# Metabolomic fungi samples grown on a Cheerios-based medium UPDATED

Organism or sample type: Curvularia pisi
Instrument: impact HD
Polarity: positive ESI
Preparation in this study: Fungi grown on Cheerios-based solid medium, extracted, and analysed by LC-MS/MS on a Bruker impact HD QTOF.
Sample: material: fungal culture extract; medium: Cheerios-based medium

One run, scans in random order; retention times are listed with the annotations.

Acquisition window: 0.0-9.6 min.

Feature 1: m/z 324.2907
Very strong (over 60%): 95.086 [C7H11+],306.281 [C20H36NO+ (H2O lost)],81.071 [C6H9+],109.102 [C8H13+]
Strong (25 to 60%): 121.102 [C9H13+],307.268,119.086 [C9H11+],133.102 [C10H13+],93.070 [C7H9+]
Medium (5 to 25%): 62.062,105.070 [C8H9+],67.056,91.055 [C7H7+],161.133 [C12H17+],107.085 [C8H11+],79.055 [C6H7+],96.089,147.118 [C11H15+]
Feature 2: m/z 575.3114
Very strong (over 60%): 211.087 [C13H11N2O+]
Medium (5 to 25%): 299.201 [C20H27O2+],199.087 [C12H11N2O+],212.091,497.281 [C32H37N2O3+ (C2H6O3 lost)],161.134 [C12H17+],183.092 [C12H11N2+],557.301 [C34H41N2O5+ (H2O lost)],241.161 [C17H21O+]
Weak (up to 5%): 133.101 [C10H13+],498.286,300.205,147.117,281.190,558.305,257.153,211.149,213.164
Feature 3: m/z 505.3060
Very strong (over 60%): 199.087 [C12H11N2O+]
Strong (25 to 60%): 171.092 [C11H11N2+]
Medium (5 to 25%): 187.088 [C11H11N2O+],487.294,159.093 [C10H11N2+],200.091,283.207 [C20H27O+],172.094,488.301,469.288 [C31H37N2O2+ (2 H2O lost)]
Weak (up to 5%): 123.080 [C8H11O+],149.099,147.115,188.089,121.101,133.101,159.116,123.045
Feature 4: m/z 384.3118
Very strong (over 60%): 306.280 [C20H36NO+ (C2H6O3 lost)]
Strong (25 to 60%): 324.290 [C20H38NO2+ (C2H4O2 lost)],366.301 [C22H40NO3+ (H2O lost)]
Medium (5 to 25%): 307.283,264.269 [C18H34N+],348.291 [C22H38NO2+ (2 H2O lost)],325.294,289.253 [C20H33O+ (C2H9NO3 lost)],95.087 [C7H11+],109.102 [C8H13+],367.305
Weak (up to 5%): 349.294,137.097 [C9H13O+],271.242 [C20H31+],149.133 [C11H17+],265.273,123.118,163.147
Feature 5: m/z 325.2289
Very strong (over 60%): 281.166 [C18H21N2O+ (C3H8 lost)]
Medium (5 to 25%): 176.108 [C11H14NO+],282.169,325.229 [precursor],296.189 [C19H24N2O+•],148.076 [C9H10NO+]
Weak (up to 5%): 253.132,297.193,177.112,123.081,283.173
Feature 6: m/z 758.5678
Very strong (over 60%): 184.074 [C5H15NO4P+]
Strong (25 to 60%): 755.469,756.473
Medium (5 to 25%): 257.082 [C15H13O4+],758.568 [precursor],405.227,331.152 [C12H28O8P+],185.076
Weak (up to 5%): 433.221,359.151,123.042,255.121,229.086,699.406,237.109,258.086,507.289
Feature 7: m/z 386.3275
Very strong (over 60%): 308.296 [C20H38NO+ (C2H6O3 lost)]
Strong (25 to 60%): 326.307 [C20H40NO2+ (C2H4O2 lost)],368.318 [C22H42NO3+ (H2O lost)],309.300
Medium (5 to 25%): 290.287 [C20H36N+ (C2H8O4 lost)],327.309,280.301 [C19H38N+],264.267,291.272,121.101 [C9H13+],109.102 [C8H13+],97.101 [C7H13+],149.134 [C11H17+],369.316
Weak (up to 5%): 266.282,95.085,238.255,350.306
Feature 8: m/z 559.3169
Very strong (over 60%): 211.087 [C13H11N2O+]
Medium (5 to 25%): 199.087 [C12H11N2O+],212.090,481.287 [C32H37N2O2+ (C2H6O3 lost)],283.207 [C20H27O+],255.175 [C18H23O+],183.092 [C12H11N2+],482.288
Weak (up to 5%): 541.309 [C34H41N2O4+ (H2O lost)],147.118 [C11H15+],135.081,161.133 [C12H17+],133.101 [C10H13+],499.297 [C32H39N2O3+ (C2H4O2 lost)],255.212,175.112 [C12H15O+],200.090,189.128
Feature 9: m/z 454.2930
Very strong (over 60%): 313.274 [C19H37O3+]
Medium (5 to 25%): 314.279,282.280 [C18H36NO+],123.042,452.251,237.110,283.280,267.118,179.069,137.060,155.009,109.102 [C8H13+],123.081 [C8H11O+],209.081,323.152,115.074,181.084,193.085
Feature 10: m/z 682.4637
Very strong (over 60%): 210.150 [C12H20NO2+],228.160 [C12H22NO3+]
Strong (25 to 60%): 328.213 [C17H30NO5+]
Medium (5 to 25%): 200.166 [C11H22NO2+],100.113 [C6H14N+],555.365 [C29H51N2O8+],455.312 [C24H43N2O6+],211.153,229.162,682.465 [precursor],329.216,556.369,137.058
Weak (up to 5%): 456.317,201.168,123.041,679.488,428.269
Feature 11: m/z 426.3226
Very strong (over 60%): 306.280 [C20H36NO+]
Strong (25 to 60%): 324.292 [C20H38NO2+],366.302 [C22H40NO3+ (C2H4O2 lost)],307.284
Medium (5 to 25%): 264.269 [C18H34N+],325.293,348.290 [C22H38NO2+ (C2H6O3 lost)],109.101 [C8H13+],367.305,123.045,123.081 [C8H11O+],121.101 [C9H13+],288.271 [C20H34N+],123.116,271.242,95.086 [C7H11+],289.254 [C20H33O+],247.242
Feature 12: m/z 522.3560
Very strong (over 60%): 184.074 [C5H15NO4P+]
Medium (5 to 25%): 104.108 [C5H14NO+],522.357 [precursor],185.077,125.000 [C2H6O4P+],504.342,339.289 [C21H39O3+]
Weak (up to 5%): 86.098,258.108,237.108
Feature 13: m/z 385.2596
Very strong (over 60%): 181.050 [C9H9O4+],109.065 [C7H9O+]
Strong (25 to 60%): 153.055 [C8H9O3+]
Medium (5 to 25%): 125.060 [C7H9O2+],135.044 [C8H7O2+],171.065 [C8H11O4+],137.060,97.065 [C6H9O+],255.120,182.053,81.071 [C6H9+],110.069,79.055 [C6H7+],107.048,154.059,123.042,199.061 [C9H11O5+]
Weak (up to 5%): 197.081 [C10H13O4+]
Feature 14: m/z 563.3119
Very strong (over 60%): 199.087 [C12H11N2O+]
Strong (25 to 60%): 171.092 [C11H11N2+]
Medium (5 to 25%): 200.090,299.201 [C20H27O2+],187.087 [C11H11N2O+],161.133 [C12H17+],545.304 [C33H41N2O5+ (H2O lost)],172.096
Weak (up to 5%): 485.279,241.160 [C17H21O+],133.102 [C10H13+],159.092 [C10H11N2+],159.118 [C12H15+],137.060,144.081 [C10H10N+]
Feature 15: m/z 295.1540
Very strong (over 60%): 107.086 [C8H11+]
Strong (25 to 60%): 203.070,135.081 [C9H11O+],177.092 [C11H13O2+],109.101
Medium (5 to 25%): 159.081 [C11H11O+],149.095,99.045 [C5H7O2+],205.088 [C12H13O3+ (C4H10O2 lost)],221.081 [C12H13O4+ (C4H10O lost)],147.080,91.055 [C7H7+],131.087 [C10H11+],175.075 [C11H11O2+],121.066 [C8H9O+],105.069,108.090,144.057
Feature 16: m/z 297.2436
Very strong (over 60%): 95.086 [C7H11+],81.071 [C6H9+]
Strong (25 to 60%): 109.102 [C8H13+]
Medium (5 to 25%): 107.086 [C8H11+],67.057,121.102 [C9H13+],147.116,123.080 [C8H11O+],123.117 [C9H15+],93.071 [C7H9+],137.095,135.115,105.070 [C8H9+],79.056 [C6H7+],119.086 [C9H11+],133.101 [C10H13+],131.087 [C10H11+],159.118 [C12H15+]

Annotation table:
1 (324.2907): Composition C20H38NO2+; not identified further. RT = 5.5 min
2 (575.3114): Likely formula C34H42N2O6 ([M+H]+, ion C34H43N2O6+). RT = 4.6 min.
Ranked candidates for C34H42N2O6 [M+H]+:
- Teraspiridole B, CC(=O)OC1CC2C(C)(C)OC(=O)C=CC2(C)C2CCC3(C)OC4(CC3C12C)c1ccccc1N1C(=O)C2(CC2)NC14, p=0.30
- not listed, p=0.70
3 (505.3060): Likely formula C31H40N2O4 ([M+H]+, ion C31H41N2O4+). RT = 4.3 min
4 (384.3118): Composition C22H42NO4+; not identified further. RT = 4.5 min
5 (325.2289): Composition C21H29N2O+; not identified further. RT = 5.2 min
6 (758.5678): PC 34:2, C42H80NO8P, [M+H]+; phosphatidylcholine by its class-specific fragments. Only the total of carbons and double bonds is known. RT = 7.0 min
7 (386.3275): Composition C22H44NO4+; not identified further. RT = 4.9 min
8 (559.3169): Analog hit: Teraspiridole D 130092 | CC(=O)OC1CC2C(C)(C)OC(=O)CCC2(C)C2CCC3(C)OC4(CC3C12C)c1ccccc1N1C(=O)C2(CC2)NC14 | [M+H]+ | delta -18.0106 | -H2O. That gives C34H43N2O5+. Likely change: water lost: an anhydro form, or an in-source dehydration ion of the same compound. The scaffold is a hypothesis. RT = 4.9 min
9 (454.2930): Level 3: LPE 16:0 | C21H44NO7P | [M+H]+. RT = 5.0 min
10 (682.4637): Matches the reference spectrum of Enniatin A. Formula C36H63N3O9, ion [M+H]+, structure CCC(C)C1C(=O)OC(C(C)C)C(=O)N(C)C(C(C)CC)C(=O)OC(C(C)C)C(=O)N(C)C(C(C)CC)C(=O)OC(C(C)C)C(=O)N1C. No standard was run, so an isomer is possible. RT = 6.0 min
11 (426.3226): Likely formula C24H43NO5 ([M+H]+, ion C24H44NO5+). Likely class: Carboxylic acids and derivatives. RT = 4.9 min.
Ranked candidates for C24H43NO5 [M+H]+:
- N,O,O-Triacetylsphingosine, CCCCCCCCCCCCCC=CC(OC(C)=O)C(COC(C)=O)NC(C)=O, p=0.44
- (3-acetyl-4-amino-5-hydroxy-2-oxoicos-6-en-3-yl) acetate, CCCCCCCCCCCCCC=CC(O)C(N)C(OC(C)=O)(C(C)=O)C(C)=O, p=0.04
- not listed, p=0.52
12 (522.3560): LPC 18:1, C26H52NO7P, [M+H]+; lysophosphatidylcholine by its class-specific fragments. Double-bond position and branching are not determined. RT = 5.1 min
13 (385.2596): Likely formula C21H36O6 ([M+H]+, ion C21H37O6+). RT = 6.0 min.
Ranked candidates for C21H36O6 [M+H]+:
- tributyl cyclohexane-1,2,3-tricarboxylate, CCCCOC(=O)C1CCCC(C(=O)OCCCC)C1C(=O)OCCCC, p=0.22
- tributyl cyclohexane-1,2,4-tricarboxylate, CCCCOC(=O)C1CCC(C(=O)OCCCC)C(C(=O)OCCCC)C1, p=0.15
- tris(2-methylpropyl) cyclohexane-1,2,3-tricarboxylate, CC(C)COC(=O)C1CCCC(C(=O)OCC(C)C)C1C(=O)OCC(C)C, p=0.09
- tributyl cyclohexane-1,3,5-tricarboxylate, CCCCOC(=O)C1CC(C(=O)OCCCC)CC(C(=O)OCCCC)C1, p=0.06
- tris(2-methylpropyl) cyclohexane-1,2,4-tricarboxylate, CC(C)COC(=O)C1CCC(C(=O)OCC(C)C)C(C(=O)OCC(C)C)C1, p=0.06
- not listed, p=0.42
14 (563.3119): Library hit: Teraspiridole A; C33H42N2O6; [M+H]+; CC(=O)OC1CC2C(C)(C)OC(=O)C=CC2(C)C2CCC3(C)OC4(CC3C12C)c1ccccc1N1C(=O)C(C)NC14. Isomers are not excluded. RT = 4.5 min
15 (295.1540): Likely formula C16H22O5 ([M+H]+, ion C16H23O5+). RT = 4.4 min
16 (297.2436): Likely formula C18H32O3 ([M+H]+, ion C18H33O3+). RT = 4.9 min
